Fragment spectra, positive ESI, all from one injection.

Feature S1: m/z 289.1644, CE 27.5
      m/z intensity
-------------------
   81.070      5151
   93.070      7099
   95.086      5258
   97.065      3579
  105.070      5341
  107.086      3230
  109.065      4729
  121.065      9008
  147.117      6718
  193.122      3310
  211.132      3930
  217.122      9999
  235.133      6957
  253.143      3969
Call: C14H25O6+; most likely C14H24O6 as [M+H]+. No structure assigned.
Ranked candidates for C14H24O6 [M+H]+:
3,10-dihydroxy-4,9-dimethyldodec-6-enedioic acid, CC(CC=CCC(C)C(O)CC(=O)O)C(O)CC(=O)O (0.30)
something else (0.70)
Peak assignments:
81.070 C6H9+
93.070 C7H9+ loss of C7H16O6
95.086 C7H11+ loss of C7H14O6
97.065 C6H9O+ loss of C8H16O5
105.070 C8H9+ loss of C6H16O6
107.086 C8H11+ loss of C6H14O6
109.065 C7H9O+ loss of C7H16O5
121.065 C8H9O+ loss of C6H16O5
147.117 C11H15+ loss of C3H10O6
193.122 C12H17O2+ loss of C2H8O4
217.122 C14H17O2+ loss of H8O4
235.133 C14H19O3+ loss of 3 H2O

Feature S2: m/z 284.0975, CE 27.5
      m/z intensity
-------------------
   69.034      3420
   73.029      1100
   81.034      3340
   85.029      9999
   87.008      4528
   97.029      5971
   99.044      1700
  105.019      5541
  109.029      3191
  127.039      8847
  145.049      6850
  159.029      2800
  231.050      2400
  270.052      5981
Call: C9H18NO9+; most likely C9H14O9 as [M+NH4]+. No structure assigned.
Ranked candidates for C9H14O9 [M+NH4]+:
O=C(O)CC(=O)OCC1OC(O)C(O)C(O)C1O (0.38)
something else (0.62)
Peak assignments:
69.034 C4H5O+
73.029 C3H5O2+
81.034 C5H5O+
85.029 C4H5O2+ loss of C5H13NO7
87.008 C3H3O3+ loss of C6H15NO6
97.029 C5H5O2+ loss of C4H13NO7
99.044 C5H7O2+ loss of C4H11NO7
105.019 C3H5O4+ loss of C6H13NO5
109.029 C6H5O2+ loss of C3H13NO7
127.039 C6H7O3+ loss of C3H11NO6
145.049 C6H9O4+ loss of C3H9NO5
159.029 C6H7O5+ loss of C3H11NO4
231.050 C9H11O7+ loss of 2 H2O + NH3

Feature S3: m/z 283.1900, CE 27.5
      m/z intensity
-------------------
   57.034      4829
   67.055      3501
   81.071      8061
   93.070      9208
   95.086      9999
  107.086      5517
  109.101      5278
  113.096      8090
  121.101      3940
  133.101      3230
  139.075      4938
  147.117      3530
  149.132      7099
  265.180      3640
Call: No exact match. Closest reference: 1-methyl-4-(6-methylhept-5-en-2-yl)-2,3-dioxabicyclo[2.2.2]oct-5-ene, CC(C)=CCCC(C)C12C=CC(C)(CC1)OO2 ([M+H]+ 237.1849), shifted by +46.0055 (+CH2O2). That gives C16H26O4 ([M+H]+). The link is tentative.
Peak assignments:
67.055 C5H7+
81.071 C6H9+
93.070 C7H9+ loss of C9H18O4
95.086 C7H11+ loss of C9H16O4
107.086 C8H11+ loss of C8H16O4
109.101 C8H13+ loss of C8H14O4
121.101 C9H13+ loss of C7H14O4
133.101 C10H13+ loss of C6H14O4
139.075 C8H11O2+ loss of C8H16O2
147.117 C11H15+ loss of C5H12O4
149.132 C11H17+ loss of C5H10O4
265.180 C16H25O3+ loss of H2O

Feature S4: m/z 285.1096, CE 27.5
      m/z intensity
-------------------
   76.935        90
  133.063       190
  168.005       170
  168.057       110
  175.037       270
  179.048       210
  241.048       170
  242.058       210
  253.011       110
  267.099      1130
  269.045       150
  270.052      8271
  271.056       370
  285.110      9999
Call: No confident match or formula.

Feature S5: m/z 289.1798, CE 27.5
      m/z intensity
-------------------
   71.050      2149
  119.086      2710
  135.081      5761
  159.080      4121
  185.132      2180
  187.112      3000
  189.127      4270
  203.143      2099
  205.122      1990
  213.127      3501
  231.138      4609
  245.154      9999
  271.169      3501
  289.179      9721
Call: Composition C18H25O3+; not identified further.
Peak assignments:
71.050 C4H7O+
119.086 C9H11+ loss of C9H14O3
135.081 C9H11O+ loss of C9H14O2
159.080 C11H11O+ loss of C7H14O2
185.132 C14H17+ loss of C4H8O3
187.112 C13H15O+ loss of C5H10O2
189.127 C13H17O+ loss of C5H8O2
203.143 C14H19O+ loss of C4H6O2
205.122 C13H17O2+ loss of C5H8O
213.127 C15H17O+ loss of C3H8O2
231.138 C15H19O2+ loss of C3H6O
245.154 C16H21O2+ loss of C2H4O
271.169 C18H23O2+ loss of H2O
289.179 precursor

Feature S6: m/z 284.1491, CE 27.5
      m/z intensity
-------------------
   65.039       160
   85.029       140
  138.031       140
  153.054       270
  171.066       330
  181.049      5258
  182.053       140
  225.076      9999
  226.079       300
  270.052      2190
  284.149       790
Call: C14H22NO5+; most likely C14H22NO5 as [M]+. No structure assigned. Class: Benzene and substituted derivatives.
Ranked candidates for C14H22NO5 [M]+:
COc1cc(C(=O)OCC[N+](C)(C)C)cc(OC)c1O (in silico) (0.15)
something else (0.85)
Peak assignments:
181.049 C9H9O4+ loss of C5H13NO
225.076 C11H13O5+ loss of C3H9N
284.149 precursor

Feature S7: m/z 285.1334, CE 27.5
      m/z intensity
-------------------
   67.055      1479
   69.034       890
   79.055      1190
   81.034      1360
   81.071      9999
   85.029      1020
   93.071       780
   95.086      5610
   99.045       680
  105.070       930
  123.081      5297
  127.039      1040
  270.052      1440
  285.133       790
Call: Composition C14H21O6+; not identified further.
Peak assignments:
67.055 C5H7+
69.034 C4H5O+
79.055 C6H7+
81.034 C5H5O+
81.071 C6H9+
85.029 C4H5O2+
93.071 C7H9+ loss of C7H12O6
95.086 C7H11+ loss of C7H10O6
99.045 C5H7O2+ loss of C9H14O4
105.070 C8H9+ loss of C6H12O6
123.081 C8H11O+ loss of C6H10O5
127.039 C6H7O3+ loss of C8H14O3
285.133 precursor

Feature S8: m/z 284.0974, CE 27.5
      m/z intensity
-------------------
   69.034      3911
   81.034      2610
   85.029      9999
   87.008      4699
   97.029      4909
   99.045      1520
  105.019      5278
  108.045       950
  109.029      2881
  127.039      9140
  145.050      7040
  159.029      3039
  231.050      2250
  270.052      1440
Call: C9H18NO9+; most likely C9H14O9 as [M+NH4]+. No structure assigned.
Ranked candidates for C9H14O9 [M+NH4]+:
O=C(O)CC(=O)OCC1OC(O)C(O)C(O)C1O (0.38)
something else (0.62)
Peak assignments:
69.034 C4H5O+
81.034 C5H5O+
85.029 C4H5O2+ loss of C5H13NO7
87.008 C3H3O3+ loss of C6H15NO6
97.029 C5H5O2+ loss of C4H13NO7
99.045 C5H7O2+ loss of C4H11NO7
105.019 C3H5O4+ loss of C6H13NO5
109.029 C6H5O2+ loss of C3H13NO7
127.039 C6H7O3+ loss of C3H11NO6
145.050 C6H9O4+ loss of C3H9NO5
159.029 C6H7O5+ loss of C3H11NO4
231.050 C9H11O7+ loss of 2 H2O + NH3

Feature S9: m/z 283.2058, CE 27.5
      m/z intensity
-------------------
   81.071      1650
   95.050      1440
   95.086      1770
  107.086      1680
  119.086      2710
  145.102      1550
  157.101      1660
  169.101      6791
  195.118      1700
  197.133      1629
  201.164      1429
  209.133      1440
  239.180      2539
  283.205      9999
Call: Composition C20H27O+; not identified further.
Peak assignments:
81.071 C6H9+
95.050 C6H7O+ loss of C14H20
95.086 C7H11+ loss of C13H16O
107.086 C8H11+ loss of C12H16O
119.086 C9H11+ loss of C11H16O
145.102 C11H13+ loss of C9H14O
157.101 C12H13+ loss of C8H14O
169.101 C13H13+ loss of C7H14O
195.118 C15H15+ loss of C5H12O
197.133 C15H17+ loss of C5H10O
201.164 C15H21+ loss of C5H6O
209.133 C16H17+ loss of C4H10O
239.180 C18H23+ loss of C2H4O
283.205 precursor

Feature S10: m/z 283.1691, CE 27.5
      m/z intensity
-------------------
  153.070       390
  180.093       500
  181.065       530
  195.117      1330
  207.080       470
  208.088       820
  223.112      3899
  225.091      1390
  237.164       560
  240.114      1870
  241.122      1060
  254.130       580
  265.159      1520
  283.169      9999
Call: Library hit: Miltirone; C19H22O2; [M+H]+; C(C)(C)C1=Cc2ccc3c(c2C(=O)C1=O)CCCC3(C)C. Class: Lipids and lipid-like molecules > Prenol lipids.
Peak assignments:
153.070 C12H9+ loss of C7H14O2
180.093 C14H12+•
181.065 C13H9O+ loss of C6H14O
195.117 C15H15+ loss of C4H8O2
208.088 C15H12O+•
223.112 C16H15O+ loss of C3H8O
225.091 C15H13O2+ loss of C4H10
237.164 C18H21+ loss of CH2O2
240.114 C16H16O2+•
241.122 C16H17O2+ loss of C3H6
254.130 C17H18O2+•
265.159 C19H21O+ loss of H2O
283.169 precursor

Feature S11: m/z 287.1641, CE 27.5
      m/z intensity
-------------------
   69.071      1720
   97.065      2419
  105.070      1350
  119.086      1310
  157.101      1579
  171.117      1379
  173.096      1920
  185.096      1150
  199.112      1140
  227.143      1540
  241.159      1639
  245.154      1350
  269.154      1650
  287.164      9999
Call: Composition C18H23O3+; not identified further.
Peak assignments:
69.071 C5H9+
97.065 C6H9O+ loss of C12H14O2
105.070 C8H9+ loss of C10H14O3
119.086 C9H11+ loss of C9H12O3
157.101 C12H13+ loss of C6H10O3
171.117 C13H15+ loss of C5H8O3
173.096 C12H13O+ loss of C6H10O2
185.096 C13H13O+ loss of C5H10O2
199.112 C14H15O+ loss of C4H8O2
227.143 C16H19O+ loss of C2H4O2
241.159 C17H21O+ loss of CH2O2
245.154 C16H21O2+ loss of C2H2O
269.154 C18H21O2+ loss of H2O
287.164 precursor

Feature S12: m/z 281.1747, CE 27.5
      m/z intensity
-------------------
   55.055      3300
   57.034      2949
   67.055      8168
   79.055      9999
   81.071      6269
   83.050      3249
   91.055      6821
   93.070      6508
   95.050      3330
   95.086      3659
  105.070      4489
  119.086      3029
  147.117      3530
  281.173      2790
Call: Composition C16H25O4+; not identified further.
Peak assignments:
55.055 C4H7+
57.034 C3H5O+
67.055 C5H7+
79.055 C6H7+
81.071 C6H9+
83.050 C5H7O+ loss of C11H18O3
91.055 C7H7+ loss of C9H18O4
93.070 C7H9+ loss of C9H16O4
95.050 C6H7O+ loss of C10H18O3
95.086 C7H11+ loss of C9H14O4
105.070 C8H9+ loss of C8H16O4
119.086 C9H11+ loss of C7H14O4
147.117 C11H15+ loss of C5H10O4
281.173 precursor

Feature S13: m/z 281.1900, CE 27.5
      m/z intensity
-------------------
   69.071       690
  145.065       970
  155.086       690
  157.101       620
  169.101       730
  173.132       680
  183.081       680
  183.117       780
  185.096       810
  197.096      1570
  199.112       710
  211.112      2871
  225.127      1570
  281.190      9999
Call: Composition C20H25O+; not identified further.
Peak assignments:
69.071 C5H9+
145.065 C10H9O+ loss of C10H16
155.086 C12H11+ loss of C8H14O
157.101 C12H13+ loss of C8H12O
169.101 C13H13+ loss of C7H12O
173.132 C13H17+ loss of C7H8O
183.081 C13H11O+ loss of C7H14
183.117 C14H15+ loss of C6H10O
185.096 C13H13O+ loss of C7H12
197.096 C14H13O+ loss of C6H12
199.112 C14H15O+ loss of C6H10
211.112 C15H15O+ loss of C5H10
225.127 C16H17O+ loss of C4H8
281.190 precursor

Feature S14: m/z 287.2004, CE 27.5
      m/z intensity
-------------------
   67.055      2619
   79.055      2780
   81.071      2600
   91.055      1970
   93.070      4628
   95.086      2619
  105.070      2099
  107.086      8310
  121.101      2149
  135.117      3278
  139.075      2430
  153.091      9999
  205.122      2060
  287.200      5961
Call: Composition C19H27O2+; not identified further.
Peak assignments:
67.055 C5H7+
79.055 C6H7+
81.071 C6H9+
91.055 C7H7+ loss of C12H20O2
93.070 C7H9+ loss of C12H18O2
95.086 C7H11+ loss of C12H16O2
105.070 C8H9+ loss of C11H18O2
107.086 C8H11+ loss of C11H16O2
121.101 C9H13+ loss of C10H14O2
135.117 C10H15+ loss of C9H12O2
139.075 C8H11O2+ loss of C11H16
153.091 C9H13O2+ loss of C10H14
205.122 C13H17O2+ loss of C6H10
287.200 precursor

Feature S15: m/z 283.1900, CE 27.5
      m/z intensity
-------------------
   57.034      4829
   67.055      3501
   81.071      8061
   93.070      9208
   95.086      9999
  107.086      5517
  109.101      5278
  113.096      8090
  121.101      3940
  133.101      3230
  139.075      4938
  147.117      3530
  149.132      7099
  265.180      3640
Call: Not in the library, but it fragments like 1-methyl-4-(6-methylhept-5-en-2-yl)-2,3-dioxabicyclo[2.2.2]oct-5-ene (CC(C)=CCCC(C)C12C=CC(C)(CC1)OO2) offset by +46.0055 = +CH2O2. Formula C16H26O4, [M+H]+. The scaffold is a hypothesis.
Peak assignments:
67.055 C5H7+
81.071 C6H9+
93.070 C7H9+ loss of C9H18O4
95.086 C7H11+ loss of C9H16O4
107.086 C8H11+ loss of C8H16O4
109.101 C8H13+ loss of C8H14O4
121.101 C9H13+ loss of C7H14O4
133.101 C10H13+ loss of C6H14O4
139.075 C8H11O2+ loss of C8H16O2
147.117 C11H15+ loss of C5H12O4
149.132 C11H17+ loss of C5H10O4
265.180 C16H25O3+ loss of H2O

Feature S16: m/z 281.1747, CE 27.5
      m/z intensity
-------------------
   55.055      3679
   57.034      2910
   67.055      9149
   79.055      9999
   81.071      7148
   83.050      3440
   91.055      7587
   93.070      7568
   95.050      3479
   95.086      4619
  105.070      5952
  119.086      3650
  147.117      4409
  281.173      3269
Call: Composition C16H25O4+; not identified further.
Peak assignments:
55.055 C4H7+
57.034 C3H5O+
67.055 C5H7+
79.055 C6H7+
81.071 C6H9+
83.050 C5H7O+ loss of C11H18O3
91.055 C7H7+ loss of C9H18O4
93.070 C7H9+ loss of C9H16O4
95.050 C6H7O+ loss of C10H18O3
95.086 C7H11+ loss of C9H14O4
105.070 C8H9+ loss of C8H16O4
119.086 C9H11+ loss of C7H14O4
147.117 C11H15+ loss of C5H10O4
281.173 precursor

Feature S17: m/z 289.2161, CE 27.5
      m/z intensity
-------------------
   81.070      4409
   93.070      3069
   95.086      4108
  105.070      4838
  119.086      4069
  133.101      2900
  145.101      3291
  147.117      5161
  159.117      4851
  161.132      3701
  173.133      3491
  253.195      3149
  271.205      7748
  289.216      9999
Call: Composition C19H29O2+; not identified further.
Peak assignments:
81.070 C6H9+
93.070 C7H9+ loss of C12H20O2
95.086 C7H11+ loss of C12H18O2
105.070 C8H9+ loss of C11H20O2
119.086 C9H11+ loss of C10H18O2
133.101 C10H13+ loss of C9H16O2
145.101 C11H13+ loss of C8H16O2
147.117 C11H15+ loss of C8H14O2
159.117 C12H15+ loss of C7H14O2
161.132 C12H17+ loss of C7H12O2
173.133 C13H17+ loss of C6H12O2
253.195 C19H25+ loss of 2 H2O
271.205 C19H27O+ loss of H2O
289.216 precursor

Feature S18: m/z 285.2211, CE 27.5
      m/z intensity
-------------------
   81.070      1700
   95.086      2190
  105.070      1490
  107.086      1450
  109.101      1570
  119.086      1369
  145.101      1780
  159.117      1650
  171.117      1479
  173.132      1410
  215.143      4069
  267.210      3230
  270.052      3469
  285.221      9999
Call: Composition C20H29O+; not identified further.
Peak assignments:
81.070 C6H9+
95.086 C7H11+ loss of C13H18O
105.070 C8H9+ loss of C12H20O
107.086 C8H11+ loss of C12H18O
109.101 C8H13+ loss of C12H16O
119.086 C9H11+ loss of C11H18O
145.101 C11H13+ loss of C9H16O
159.117 C12H15+ loss of C8H14O
171.117 C13H15+ loss of C7H14O
173.132 C13H17+ loss of C7H12O
215.143 C15H19O+ loss of C5H10
267.210 C20H27+ loss of H2O
285.221 precursor

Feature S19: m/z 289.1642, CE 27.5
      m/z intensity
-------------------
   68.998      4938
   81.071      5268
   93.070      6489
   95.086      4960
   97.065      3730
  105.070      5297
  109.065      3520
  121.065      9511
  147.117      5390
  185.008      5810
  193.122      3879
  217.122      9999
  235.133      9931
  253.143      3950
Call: C14H25O6+; most likely C14H24O6 as [M+H]+. No structure assigned.
Ranked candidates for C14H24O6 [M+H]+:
3,10-dihydroxy-4,9-dimethyldodec-6-enedioic acid, CC(CC=CCC(C)C(O)CC(=O)O)C(O)CC(=O)O (0.30)
something else (0.70)
Peak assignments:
68.998 C3HO2+
81.071 C6H9+
93.070 C7H9+ loss of C7H16O6
95.086 C7H11+ loss of C7H14O6
97.065 C6H9O+ loss of C8H16O5
105.070 C8H9+ loss of C6H16O6
109.065 C7H9O+ loss of C7H16O5
121.065 C8H9O+ loss of C6H16O5
147.117 C11H15+ loss of C3H10O6
193.122 C12H17O2+ loss of C2H8O4
217.122 C14H17O2+ loss of H8O4
235.133 C14H19O3+ loss of 3 H2O
253.143 C14H21O4+ loss of 2 H2O

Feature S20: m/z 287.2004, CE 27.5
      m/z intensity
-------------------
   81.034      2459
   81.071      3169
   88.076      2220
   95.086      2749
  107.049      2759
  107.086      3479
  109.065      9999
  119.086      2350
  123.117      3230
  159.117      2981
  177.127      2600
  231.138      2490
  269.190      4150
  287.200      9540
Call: Composition C19H27O2+; not identified further.
Peak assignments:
81.034 C5H5O+
81.071 C6H9+
95.086 C7H11+ loss of C12H16O2
107.049 C7H7O+ loss of C12H20O
107.086 C8H11+ loss of C11H16O2
109.065 C7H9O+ loss of C12H18O
119.086 C9H11+ loss of C10H16O2
123.117 C9H15+ loss of C10H12O2
159.117 C12H15+ loss of C7H12O2
177.127 C12H17O+ loss of C7H10O
231.138 C15H19O2+ loss of C4H8
269.190 C19H25O+ loss of H2O
287.200 precursor

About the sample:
Source given for the study: Leonurus japonicus
Instrument: Q Exactive
Data set: Reference metabolome of Leonurus japonicus, several tissues, redundant spectra removed
